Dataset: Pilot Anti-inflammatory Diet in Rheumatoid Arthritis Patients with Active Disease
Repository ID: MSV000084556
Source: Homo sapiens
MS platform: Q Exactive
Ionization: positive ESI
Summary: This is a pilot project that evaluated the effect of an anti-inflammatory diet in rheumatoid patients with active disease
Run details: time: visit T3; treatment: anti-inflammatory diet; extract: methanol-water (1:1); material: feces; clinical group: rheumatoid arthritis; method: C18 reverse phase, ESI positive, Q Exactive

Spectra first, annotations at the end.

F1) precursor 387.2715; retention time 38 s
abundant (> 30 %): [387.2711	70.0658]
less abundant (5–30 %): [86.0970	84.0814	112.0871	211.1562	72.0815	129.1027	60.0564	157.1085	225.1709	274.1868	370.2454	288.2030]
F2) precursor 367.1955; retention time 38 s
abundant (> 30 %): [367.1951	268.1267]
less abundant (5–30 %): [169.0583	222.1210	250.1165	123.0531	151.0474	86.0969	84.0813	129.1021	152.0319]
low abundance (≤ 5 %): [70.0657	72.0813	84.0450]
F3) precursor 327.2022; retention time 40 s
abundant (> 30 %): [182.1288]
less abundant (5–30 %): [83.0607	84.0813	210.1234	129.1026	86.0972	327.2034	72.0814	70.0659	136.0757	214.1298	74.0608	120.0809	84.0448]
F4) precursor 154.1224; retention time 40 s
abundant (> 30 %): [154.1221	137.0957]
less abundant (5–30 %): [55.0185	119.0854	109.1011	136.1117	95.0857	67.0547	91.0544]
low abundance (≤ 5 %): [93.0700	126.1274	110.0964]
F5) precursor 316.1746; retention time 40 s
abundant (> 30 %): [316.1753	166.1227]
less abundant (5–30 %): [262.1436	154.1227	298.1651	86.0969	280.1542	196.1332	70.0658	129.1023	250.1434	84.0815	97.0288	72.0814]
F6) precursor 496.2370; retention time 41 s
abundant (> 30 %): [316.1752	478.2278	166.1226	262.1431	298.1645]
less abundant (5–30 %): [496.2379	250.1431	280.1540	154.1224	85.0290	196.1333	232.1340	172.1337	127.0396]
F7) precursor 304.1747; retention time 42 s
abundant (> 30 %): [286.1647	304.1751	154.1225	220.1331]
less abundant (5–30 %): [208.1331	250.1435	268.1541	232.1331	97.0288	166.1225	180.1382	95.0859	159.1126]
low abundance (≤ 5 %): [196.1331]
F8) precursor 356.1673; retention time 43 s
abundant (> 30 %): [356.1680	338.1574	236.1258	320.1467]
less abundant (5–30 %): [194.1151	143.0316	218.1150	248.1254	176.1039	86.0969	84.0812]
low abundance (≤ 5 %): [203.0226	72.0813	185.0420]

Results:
F1 (387.2715): C17H35N6O4+; most likely C17H34N6O4 as [M+H]+. No structure assigned.
Annotated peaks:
m/z 70.0658 C4H8N+
m/z 72.0815 C4H10N+
m/z 84.0814 C5H10N+
m/z 86.0970 C5H12N+
m/z 112.0871 C5H10N3+
m/z 129.1027 C6H13N2O+
m/z 157.1085 C6H13N4O+
m/z 211.1562 C10H19N4O+
m/z 225.1709 C11H21N4O+
m/z 274.1868 C11H24N5O3+
m/z 288.2030 C12H26N5O3+ (loss of C5H9NO)
m/z 370.2454 C17H32N5O4+ (loss of NH3)
m/z 387.2711 precursor
F2 (367.1955): C15H28N4NaO5+; most likely C15H28N4O5 as [M+Na]+. No structure assigned. (p = 0.92).
Candidates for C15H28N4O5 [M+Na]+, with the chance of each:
Gln-Val-Val, CC(C)C(NC(=O)C(NC(=O)C(N)CCC(N)=O)C(C)C)C(=O)O: 0.06
Val-Gln-Val, CC(C)C(N)C(=O)NC(CCC(N)=O)C(=O)NC(C(=O)O)C(C)C: 0.04
something else: 0.90
Annotated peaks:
m/z 70.0657 C4H8N+
m/z 72.0813 C4H10N+
m/z 84.0450 C4H6NO+
m/z 84.0813 C5H10N+
m/z 86.0969 C5H12N+
m/z 123.0531 C4H8N2NaO+
m/z 129.1021 C6H13N2O+
m/z 151.0474 C5H8N2NaO2+
m/z 152.0319 C5H7NNaO3+
m/z 169.0583 C5H10N2NaO3+
m/z 222.1210 C9H17N3NaO2+
m/z 250.1165 C10H17N3NaO3+
m/z 268.1267 C10H19N3NaO4+ (loss of C5H9NO)
m/z 367.1951 precursor
F3 (327.2022): Ion formula C15H27N4O4+; adduct and structure open. This ion alone may not settle the call.
Annotated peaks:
m/z 70.0659 C4H8N+
m/z 72.0814 C4H10N+
m/z 74.0608 C3H8NO+
m/z 83.0607 C4H7N2+
m/z 84.0448 C4H6NO+
m/z 84.0813 C5H10N+
m/z 86.0972 C5H12N+
m/z 120.0809 C8H10N+
m/z 129.1026 C6H13N2O+
m/z 136.0757 C8H10NO+
m/z 182.1288 C9H16N3O+
m/z 210.1234 C10H16N3O2+
m/z 327.2034 precursor
F4 (154.1224): Ion formula C9H16NO+; adduct and structure open. (p = 1.00) Co-elutes with F5, which gives this ion as a fragment: possibly formed in the source.
Annotated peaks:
m/z 55.0185 C3H3O+ (loss of C6H13N)
m/z 67.0547 C5H7+ (loss of C4H9NO)
m/z 91.0544 C7H7+ (loss of C2H9NO)
m/z 93.0700 C7H9+ (loss of C2H7NO)
m/z 95.0857 C7H11+ (loss of C2H5NO)
m/z 109.1011 C8H13+ (loss of CH3NO)
m/z 110.0964 C7H12N+ (loss of C2H4O)
m/z 119.0854 C9H11+ (loss of H2O + NH3)
m/z 126.1274 C8H16N+ (loss of CO)
m/z 136.1117 C9H14N+ (loss of H2O)
m/z 137.0957 C9H13O+ (loss of NH3)
m/z 154.1221 precursor
F5 (316.1746): Ion formula C15H26NO6+; adduct and structure open. May be an in-source fragment of F6.
Annotated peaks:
m/z 70.0658 C4H8N+
m/z 72.0814 C4H10N+
m/z 84.0815 C5H10N+
m/z 86.0969 C5H12N+
m/z 97.0288 C5H5O2+
m/z 154.1227 C9H16NO+
m/z 166.1227 C10H16NO+
m/z 196.1332 C11H18NO2+
m/z 250.1434 C14H20NO3+ (loss of CH6O3)
m/z 262.1436 C15H20NO3+ (loss of 3 H2O)
m/z 280.1542 C15H22NO4+ (loss of 2 H2O)
m/z 298.1651 C15H24NO5+ (loss of H2O)
m/z 316.1753 precursor
F6 (496.2370): C21H38NO12+; most likely C21H37NO12 as [M+H]+. No structure assigned.
Annotated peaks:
m/z 85.0290 C4H5O2+
m/z 127.0396 C6H7O3+
m/z 154.1224 C9H16NO+
m/z 166.1226 C10H16NO+
m/z 172.1337 C9H18NO2+
m/z 196.1333 C11H18NO2+
m/z 232.1340 C14H18NO2+
m/z 298.1645 C15H24NO5+
m/z 316.1752 C15H26NO6+
m/z 478.2278 C21H36NO11+ (loss of H2O)
m/z 496.2379 precursor
F7 (304.1747): C14H26NO6+; most likely C14H25NO6 as [M+H]+. No structure assigned.
Candidates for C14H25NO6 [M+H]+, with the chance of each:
O=C(O)CC1(CNCC2(O)OCC(O)C2O)CCCCC1 (in silico): 0.14
CC(C)CC1CC(=O)N(CC2(O)OCC(O)C(O)C2O)C1: 0.03
something else: 0.83
Annotated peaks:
m/z 95.0859 C7H11+
m/z 97.0288 C5H5O2+
m/z 154.1225 C9H16NO+
m/z 166.1225 C10H16NO+
m/z 180.1382 C11H18NO+
m/z 196.1331 C11H18NO2+
m/z 208.1331 C12H18NO2+ (loss of C2H8O4)
m/z 220.1331 C13H18NO2+ (loss of CH8O4)
m/z 232.1331 C14H18NO2+ (loss of H8O4)
m/z 250.1435 C14H20NO3+ (loss of 3 H2O)
m/z 268.1541 C14H22NO4+ (loss of 2 H2O)
m/z 286.1647 C14H24NO5+ (loss of H2O)
m/z 304.1751 precursor
F8 (356.1673): C15H27NNaO7+; most likely C15H27NO7 as [M+Na]+. No structure assigned. (p = 0.96).
Annotated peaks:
m/z 84.0812 C5H10N+
m/z 86.0969 C5H12N+
m/z 143.0316 C4H8NaO4+
m/z 176.1039 C9H15NNaO+
m/z 194.1151 C9H17NNaO2+
m/z 218.1150 C11H17NNaO2+
m/z 236.1258 C11H19NNaO3+
m/z 248.1254 C12H19NNaO3+
m/z 338.1574 C15H25NNaO6+ (loss of H2O)
m/z 356.1680 precursor
